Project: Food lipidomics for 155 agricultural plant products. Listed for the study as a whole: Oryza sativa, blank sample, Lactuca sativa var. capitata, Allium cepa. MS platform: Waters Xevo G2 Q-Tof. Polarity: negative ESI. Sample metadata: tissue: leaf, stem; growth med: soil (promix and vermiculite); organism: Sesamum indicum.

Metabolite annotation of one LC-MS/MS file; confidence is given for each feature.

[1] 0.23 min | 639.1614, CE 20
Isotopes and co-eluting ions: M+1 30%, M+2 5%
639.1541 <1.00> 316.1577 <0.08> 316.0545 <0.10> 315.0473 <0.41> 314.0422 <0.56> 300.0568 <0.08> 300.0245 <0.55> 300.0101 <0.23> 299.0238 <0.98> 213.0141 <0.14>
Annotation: C28H31O17-; most likely C28H32O17 as [M-H]-. No structure assigned. Confidence 0.97.
Chance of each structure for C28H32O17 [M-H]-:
COc1cc2oc(-c3ccc(O)c(O)c3)cc(=O)c2c(O)c1OC1OC(CO)C(O)C(O)C1OC1OC(CO)C(O)C(O)C1O, p=0.06
COc1cc(O)c2c(=O)c(O)c(-c3ccc(O)cc3)oc2c1OC1OC(CO)C(O)C(O)C1OC1OC(CO)C(O)C(O)C1O, p=0.04
something else, p=0.90
Fragment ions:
639.1541: C28H31O17- precursor
299.0238: C8H11O12-

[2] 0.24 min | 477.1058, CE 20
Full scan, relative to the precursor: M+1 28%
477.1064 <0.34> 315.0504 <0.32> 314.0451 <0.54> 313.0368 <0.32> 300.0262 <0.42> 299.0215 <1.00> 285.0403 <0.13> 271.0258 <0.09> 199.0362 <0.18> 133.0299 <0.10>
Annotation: Neutral formula C22H22O12 ([M-H]-); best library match Nepitrin, SMILES C1(O)C(Oc2cc3oc(-c4ccc(O)c(O)c4)cc(=O)c3c(O)c2OC)OC(CO)C(O)C1O. Isomers are not excluded. Class: Flavonoids.
Fragment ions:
477.1064: C22H21O12- precursor
315.0504: C16H11O7-
313.0368: C16H9O7-
285.0403: C15H9O6-
133.0299: C8H5O2-

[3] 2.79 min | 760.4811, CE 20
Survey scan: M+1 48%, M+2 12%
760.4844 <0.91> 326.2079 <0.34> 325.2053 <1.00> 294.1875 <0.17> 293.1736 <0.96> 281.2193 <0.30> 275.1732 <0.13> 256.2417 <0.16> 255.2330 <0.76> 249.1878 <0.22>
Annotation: C39H71NO11P-; most likely C39H72NO11P as [M-H]-. No structure assigned. Likely class: Glycerophospholipids. Confidence 0.93.
Fragment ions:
760.4844: C39H71NO11P- precursor
294.1875: C20H24NO-
255.2330: C16H31O2-
249.1878: C16H25O2-

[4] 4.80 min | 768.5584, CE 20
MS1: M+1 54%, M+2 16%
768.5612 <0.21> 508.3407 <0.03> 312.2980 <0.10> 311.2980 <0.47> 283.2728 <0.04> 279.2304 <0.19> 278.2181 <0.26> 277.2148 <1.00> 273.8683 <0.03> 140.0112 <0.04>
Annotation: PE 18:3_20:0, C43H80NO8P, [M-H]-; phosphatidylethanolamine by its class-specific fragments. Chain lengths come from the fragments; sn-positions and double-bond positions are open.
Fragment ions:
768.5612: C43H79NO8P- precursor
311.2980: C20H39O2-

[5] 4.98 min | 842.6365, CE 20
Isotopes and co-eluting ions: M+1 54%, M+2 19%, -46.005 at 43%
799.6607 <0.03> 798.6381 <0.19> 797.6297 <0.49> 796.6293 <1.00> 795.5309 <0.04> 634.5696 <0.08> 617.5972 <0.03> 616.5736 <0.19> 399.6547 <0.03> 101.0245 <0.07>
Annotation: Ion formula C47H88NO11-; adduct and structure open. Likely class: Sphingolipids. Confidence 0.98.
Fragment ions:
796.6293: C46H86NO9-
616.5736: C40H74NO3-
101.0245: C4H5O3-

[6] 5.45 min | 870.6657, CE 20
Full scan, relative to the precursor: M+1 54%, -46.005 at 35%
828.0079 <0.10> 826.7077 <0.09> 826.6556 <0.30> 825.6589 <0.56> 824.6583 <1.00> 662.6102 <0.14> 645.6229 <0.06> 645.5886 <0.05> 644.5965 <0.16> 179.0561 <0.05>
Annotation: Ion formula C49H92NO11-; adduct and structure open. Likely class: Sphingolipids. Confidence 0.97.
Fragment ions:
824.6583: C48H90NO9-
662.6102: C42H80NO4-
645.6229: C43H81O3-
645.5886: C42H77O4-
644.5965: C42H78NO3-
179.0561: C6H11O6-

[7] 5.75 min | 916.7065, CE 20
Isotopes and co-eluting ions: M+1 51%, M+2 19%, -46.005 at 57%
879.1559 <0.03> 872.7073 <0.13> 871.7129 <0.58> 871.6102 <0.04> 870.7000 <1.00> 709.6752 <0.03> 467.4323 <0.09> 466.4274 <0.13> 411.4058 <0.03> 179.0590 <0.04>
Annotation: C50H97NO10, [M+HCOO]-: HexCer 44:1;O4 or an isomer (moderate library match). Only the total of carbons and double bonds is known. Compound class: hexosylceramide.
Fragment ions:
870.7000: C50H96NO10-

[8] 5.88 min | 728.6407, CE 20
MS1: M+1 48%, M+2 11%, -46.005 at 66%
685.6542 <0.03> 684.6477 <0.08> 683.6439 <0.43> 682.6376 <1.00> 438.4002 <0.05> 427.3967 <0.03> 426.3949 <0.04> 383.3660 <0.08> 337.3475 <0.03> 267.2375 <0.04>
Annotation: Ion formula C43H86NO7-; adduct and structure open. Likely class: Sphingolipids. Confidence 1.00.
Fragment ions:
682.6376: C42H84NO5-
438.4002: C27H52NO3-
383.3660: C28H47-

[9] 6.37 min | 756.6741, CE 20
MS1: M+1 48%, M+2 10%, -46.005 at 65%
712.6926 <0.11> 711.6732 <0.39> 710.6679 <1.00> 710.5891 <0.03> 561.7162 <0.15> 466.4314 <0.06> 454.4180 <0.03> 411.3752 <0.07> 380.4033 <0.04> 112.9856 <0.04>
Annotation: Ion formula C45H90NO7-; adduct and structure open. Likely class: Sphingolipids. Confidence 1.00.
Fragment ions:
710.6679: C44H88NO5-
466.4314: C29H56NO3-
